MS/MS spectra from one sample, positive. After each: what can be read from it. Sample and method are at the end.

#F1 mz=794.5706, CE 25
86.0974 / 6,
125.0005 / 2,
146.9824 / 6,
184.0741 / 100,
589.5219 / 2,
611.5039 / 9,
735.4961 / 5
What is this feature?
Ion formula C43H82NNaO8P+; adduct and structure open. Likely class: Glycerophospholipids. This ion alone may not settle the call. (p = 0.98). It comes off at 586 s.
Fragment ions: 86.0974: C5H12N+; 146.9824: C2H5NaO4P+

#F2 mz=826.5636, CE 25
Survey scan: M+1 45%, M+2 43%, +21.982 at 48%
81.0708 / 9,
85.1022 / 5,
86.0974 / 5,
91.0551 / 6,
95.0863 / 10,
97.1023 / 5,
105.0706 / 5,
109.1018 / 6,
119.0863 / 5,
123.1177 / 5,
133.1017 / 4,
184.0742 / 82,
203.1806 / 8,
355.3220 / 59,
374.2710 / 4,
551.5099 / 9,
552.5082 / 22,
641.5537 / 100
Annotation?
Ion C45H81NO10P+, likely [M+H]+ of C45H80NO10P; structure open. Likely class: Glycerophospholipids. (p = 0.97). It comes off at 588 s.
Fragment ions: 81.0708: C6H9+; 85.1022: C6H13+; 86.0974: C5H12N+; 91.0551: C7H7+; 95.0863: C7H11+; 97.1023: C7H13+; 105.0706: C8H9+; 109.1018: C8H13+; 119.0863: C9H11+; 123.1177: C9H15+; 133.1017: C10H13+; 184.0742: C5H15NO4P+; 203.1806: C15H23+; 551.5099: C35H67O4+; 641.5537: C42H73O4+

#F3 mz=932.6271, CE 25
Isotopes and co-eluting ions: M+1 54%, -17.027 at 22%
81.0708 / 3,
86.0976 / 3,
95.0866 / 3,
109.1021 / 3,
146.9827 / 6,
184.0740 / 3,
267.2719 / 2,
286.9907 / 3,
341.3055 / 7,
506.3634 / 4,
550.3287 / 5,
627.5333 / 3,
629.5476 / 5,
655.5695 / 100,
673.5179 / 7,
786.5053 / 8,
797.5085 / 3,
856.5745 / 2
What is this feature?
Ion C49H91NO13P+, likely [M+NH4]+ of C49H87O13P; structure open. (p = 0.94). It comes off at 591 s.
Fragment ions: 655.5695: C43H75O4+

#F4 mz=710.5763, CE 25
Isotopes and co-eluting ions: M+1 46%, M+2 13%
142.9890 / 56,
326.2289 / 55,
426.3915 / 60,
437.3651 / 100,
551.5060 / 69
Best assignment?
Unknown. It comes off at 600 s.

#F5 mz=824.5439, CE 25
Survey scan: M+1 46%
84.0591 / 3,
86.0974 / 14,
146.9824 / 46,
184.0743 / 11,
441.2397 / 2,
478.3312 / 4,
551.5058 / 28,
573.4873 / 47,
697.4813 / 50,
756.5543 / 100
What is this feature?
Not annotated. It comes off at 601 s.

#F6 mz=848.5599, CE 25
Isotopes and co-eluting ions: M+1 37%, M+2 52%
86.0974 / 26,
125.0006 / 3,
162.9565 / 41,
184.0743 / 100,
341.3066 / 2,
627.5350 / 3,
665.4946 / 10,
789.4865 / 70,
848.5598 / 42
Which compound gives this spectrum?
Lipid PC 38:4 (C46H84NO8P, [M+K]+); chains and positions are not fixed. This ion alone may not settle the call. (p = 0.93). It comes off at 613 s.
Fragment ions: 86.0974: C5H12N+; 162.9565: C2H5KO4P+; 848.5598: precursor

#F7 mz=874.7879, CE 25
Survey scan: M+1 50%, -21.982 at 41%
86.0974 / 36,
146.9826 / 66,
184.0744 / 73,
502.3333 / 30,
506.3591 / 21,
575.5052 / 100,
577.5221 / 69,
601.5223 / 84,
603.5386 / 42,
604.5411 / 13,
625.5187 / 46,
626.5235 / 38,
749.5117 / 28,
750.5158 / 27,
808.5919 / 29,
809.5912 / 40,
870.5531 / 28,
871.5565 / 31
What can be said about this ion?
Precursor ion composition C55H104NO6+; no structure assigned. It comes off at 625 s.
Fragment ions: 86.0974: C5H12N+; 184.0744: C9H12O4+•; 577.5221: C37H69O4+; 601.5223: C39H69O4+; 603.5386: C39H71O4+

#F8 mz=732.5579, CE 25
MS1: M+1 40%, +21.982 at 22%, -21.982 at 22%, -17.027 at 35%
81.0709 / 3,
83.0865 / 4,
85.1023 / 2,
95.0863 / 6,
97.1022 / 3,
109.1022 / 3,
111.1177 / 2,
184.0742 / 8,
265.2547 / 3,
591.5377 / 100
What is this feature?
Ion formula C40H79NO8P+; adduct and structure open. Likely class: Glycerophospholipids. (p = 1.00). It comes off at 665 s.
Fragment ions: 95.0863: C7H11+; 184.0742: C5H15NO4P+; 591.5377: C38H71O4+

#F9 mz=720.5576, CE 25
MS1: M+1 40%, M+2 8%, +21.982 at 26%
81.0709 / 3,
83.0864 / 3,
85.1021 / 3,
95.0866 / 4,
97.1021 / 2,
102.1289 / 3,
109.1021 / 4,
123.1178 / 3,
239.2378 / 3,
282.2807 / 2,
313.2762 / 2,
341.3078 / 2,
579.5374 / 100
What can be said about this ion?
PE 34:0, C39H78NO8P, [M+H]+; phosphatidylethanolamine by its class-specific fragments. It comes off at 695 s.

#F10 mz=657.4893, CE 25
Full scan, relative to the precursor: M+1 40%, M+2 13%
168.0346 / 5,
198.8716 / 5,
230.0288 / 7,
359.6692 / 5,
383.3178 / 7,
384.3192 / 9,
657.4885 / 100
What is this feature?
Ion formula probably C39H70KO5+. It comes off at 696 s.
Fragment ions: 168.0346: C10H9K+•; 383.3178: C23H43O4+; 657.4885: precursor

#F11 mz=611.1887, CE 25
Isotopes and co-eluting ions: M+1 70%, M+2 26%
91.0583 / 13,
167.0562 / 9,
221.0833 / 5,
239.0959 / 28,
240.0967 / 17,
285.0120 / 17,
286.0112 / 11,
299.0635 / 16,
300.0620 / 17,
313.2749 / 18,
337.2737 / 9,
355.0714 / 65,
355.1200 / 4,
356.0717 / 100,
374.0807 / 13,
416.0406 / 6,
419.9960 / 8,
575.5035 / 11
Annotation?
No annotation. It comes off at 708 s.

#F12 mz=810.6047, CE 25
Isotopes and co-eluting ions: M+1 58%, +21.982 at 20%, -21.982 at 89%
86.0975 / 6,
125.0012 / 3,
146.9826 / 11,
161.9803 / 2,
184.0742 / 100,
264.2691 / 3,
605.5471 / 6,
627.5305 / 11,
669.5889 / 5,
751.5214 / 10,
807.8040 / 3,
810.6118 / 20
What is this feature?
Ion C46H85NO8P+, likely [M+H]+ of C46H84NO8P; structure open. Likely class: Glycerophospholipids. (p = 0.93). It comes off at 713 s.
Fragment ions: 86.0975: C5H12N+; 184.0742: C5H15NO4P+; 669.5889: C44H77O4+; 810.6118: precursor

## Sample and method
Sample origin: Mus musculus
MS platform: Thermo Q Exactive Plus Orbitrap
Study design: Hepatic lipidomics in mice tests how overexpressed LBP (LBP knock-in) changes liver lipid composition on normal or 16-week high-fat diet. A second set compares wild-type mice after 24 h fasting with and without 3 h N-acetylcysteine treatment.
Genotype: LBP overexpression knock-in (LBP KI/KI)
Treatment: normal diet
Material: liver
Time: 16 weeks
Method: positive mode, reversed phase C18
Title: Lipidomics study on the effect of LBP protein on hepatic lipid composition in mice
